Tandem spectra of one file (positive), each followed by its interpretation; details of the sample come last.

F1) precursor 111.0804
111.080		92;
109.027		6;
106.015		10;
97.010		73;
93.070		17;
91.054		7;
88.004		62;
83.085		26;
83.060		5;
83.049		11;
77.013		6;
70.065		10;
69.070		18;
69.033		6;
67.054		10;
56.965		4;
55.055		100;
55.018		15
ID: The ion is C7H11O+. tR 10.2 min.
Fragment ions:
  55.018: C3H3O+ loss of C4H8
  55.055: C4H7+ loss of C3H4O
  67.054: C5H7+ loss of C2H4O
  69.033: C4H5O+ loss of C3H6
  69.070: C5H9+ loss of C2H2O
  83.049: C5H7O+ loss of C2H4
  83.085: C6H11+ loss of CO
  93.070: C7H9+ loss of H2O
  111.080: C7H11O+ (precursor)
Chance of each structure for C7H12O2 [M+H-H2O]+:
  13% 2-heptenoic acid, CCCCC=CC(=O)O
  6% 5-propyloxolan-2-one, CCCC1CCC(=O)O1
  81% none of these

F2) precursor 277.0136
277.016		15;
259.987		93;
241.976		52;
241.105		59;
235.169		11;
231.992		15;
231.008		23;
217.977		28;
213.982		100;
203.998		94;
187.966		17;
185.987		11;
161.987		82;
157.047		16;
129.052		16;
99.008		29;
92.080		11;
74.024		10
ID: Likely formula C10H10Cl2N2O3 ([M+H]+, ion C10H11Cl2N2O3+). Class: Organooxygen compounds. tR 10.2 min.
Fragment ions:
  74.024: C2H4NO2+
  99.008: C4H3O3+
  161.987: C6H6Cl2N+
  185.987: C8H6Cl2N+ loss of C2H5NO3
  187.966: C7H4Cl2NO+ loss of C3H7NO2
  203.998: C8H8Cl2NO+ loss of C2H3NO2
  213.982: C9H6Cl2NO+ loss of CH5NO2
  217.977: C8H6Cl2NO2+ loss of C2H5NO
  231.008: C9H9Cl2N2O+ loss of CH2O2
  231.992: C9H8Cl2NO2+ loss of CH3NO
  241.976: C10H6Cl2NO2+ loss of H2O + NH3
  259.987: C10H8Cl2NO3+ loss of NH3
  277.016: C10H11Cl2N2O3+ (precursor)
Chance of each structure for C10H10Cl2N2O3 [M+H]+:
  6% Nc1cc(Cl)c(Cl)cc1C(=O)CC(N)C(=O)O (in silico)
  6% Nc1c(Cl)cc(Cl)cc1C(=O)CC(N)C(=O)O (in silico)
  88% none of these

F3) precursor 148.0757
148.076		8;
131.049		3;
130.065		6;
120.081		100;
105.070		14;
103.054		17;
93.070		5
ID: The ion is C9H10NO+. tR 10.2 min.
Fragment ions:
  93.070: C7H9+ loss of C2HNO
  103.054: C8H7+ loss of CH3NO
  105.070: C8H9+ loss of HNCO
  120.081: C8H10N+ loss of CO
  130.065: C9H8N+ loss of H2O
  148.076: C9H10NO+ (precursor)

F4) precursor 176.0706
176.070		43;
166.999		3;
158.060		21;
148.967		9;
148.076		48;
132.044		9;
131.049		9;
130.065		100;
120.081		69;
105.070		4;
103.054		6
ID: Likely formula C10H9NO2 ([M+H]+, ion C10H10NO2+). tR 10.2 min.
Fragment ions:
  103.054: C8H7+ loss of C2H3NO2
  120.081: C8H10N+ loss of C2O2
  130.065: C9H8N+ loss of CH2O2
  131.049: C9H7O+ loss of CH3NO
  132.044: C8H6NO+ loss of C2H4O
  148.076: C9H10NO+ loss of CO
  158.060: C10H8NO+ loss of H2O
  176.070: C10H10NO2+ (precursor)

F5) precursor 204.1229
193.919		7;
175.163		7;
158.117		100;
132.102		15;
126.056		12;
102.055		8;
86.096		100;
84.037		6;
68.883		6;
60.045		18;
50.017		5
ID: The ion is C9H18NO4+. Class: Carboxylic acids and derivatives. tR 10.2 min.
Fragment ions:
  60.045: C2H6NO+
  86.096: C5H12N+
  102.055: C4H8NO2+
  126.056: C6H8NO2+ loss of C3H10O2
  132.102: C6H14NO2+ loss of C3H4O2
  158.117: C8H16NO2+ loss of CH2O2

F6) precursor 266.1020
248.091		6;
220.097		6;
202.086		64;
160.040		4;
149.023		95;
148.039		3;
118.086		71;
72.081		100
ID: Likely formula C13H15NO5 ([M+H]+, ion C13H16NO5+). tR 10.2 min.
Fragment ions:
  72.081: C4H10N+
  118.086: C5H12NO2+
  149.023: C8H5O3+
  202.086: C12H12NO2+ loss of CH2O2 + H2O
  220.097: C12H14NO3+ loss of CH2O2
  248.091: C13H14NO4+ loss of H2O
Chance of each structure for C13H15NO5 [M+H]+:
  18% 2-(1-carboxybutylcarbamoyl)benzoic acid, CCCC(NC(=O)c1ccccc1C(=O)O)C(=O)O
  10% 2-[(1-carboxy-2-methylpropyl)carbamoyl]benzoic acid, CC(C)C(NC(=O)c1ccccc1C(=O)O)C(=O)O
  72% none of these

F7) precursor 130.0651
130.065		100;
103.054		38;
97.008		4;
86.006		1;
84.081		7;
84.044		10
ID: The ion is C9H8N+. tR 10.2 min.
Fragment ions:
  103.054: C8H7+ loss of HCN
  130.065: C9H8N+ (precursor)

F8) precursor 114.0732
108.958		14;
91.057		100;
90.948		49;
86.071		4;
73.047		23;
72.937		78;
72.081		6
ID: Not annotated. tR 10.3 min.

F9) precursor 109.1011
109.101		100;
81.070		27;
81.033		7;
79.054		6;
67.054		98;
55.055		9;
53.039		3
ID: The ion is C8H13+. tR 10.3 min.
Fragment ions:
  55.055: C4H7+ loss of C4H6
  67.054: C5H7+ loss of C3H6
  79.054: C6H7+ loss of C2H6
  81.070: C6H9+ loss of C2H4
  109.101: C8H13+ (precursor)

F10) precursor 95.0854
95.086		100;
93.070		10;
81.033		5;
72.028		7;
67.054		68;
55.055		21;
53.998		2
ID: The ion is C7H11+. tR 10.3 min.
Fragment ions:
  55.055: C4H7+ loss of C3H4
  67.054: C5H7+ loss of C2H4
  95.086: C7H11+ (precursor)

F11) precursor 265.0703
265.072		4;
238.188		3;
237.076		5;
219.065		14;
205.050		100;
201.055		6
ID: The ion is C13H13O6+. tR 10.4 min.
Fragment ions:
  201.055: C12H9O3+ loss of CH2O2 + H2O
  205.050: C11H9O4+ loss of C2H4O2
  219.065: C12H11O4+ loss of CH2O2
  237.076: C12H13O5+ loss of CO
  265.072: C13H13O6+ (precursor)

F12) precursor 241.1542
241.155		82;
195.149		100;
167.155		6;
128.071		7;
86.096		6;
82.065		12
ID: The ion is C12H21N2O3+. Class: Carboxylic acids and derivatives. tR 10.5 min.
Fragment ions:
  82.065: C5H8N+
  86.096: C5H12N+
  128.071: C6H10NO2+
  167.155: C10H19N2+ loss of C2H2O3
  195.149: C11H19N2O+ loss of CH2O2
  241.155: C12H21N2O3+ (precursor)

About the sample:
Organism or sample type: Homo sapiens
Method: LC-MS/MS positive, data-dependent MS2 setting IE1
Material: serum (reference material SRM 909c)
Study: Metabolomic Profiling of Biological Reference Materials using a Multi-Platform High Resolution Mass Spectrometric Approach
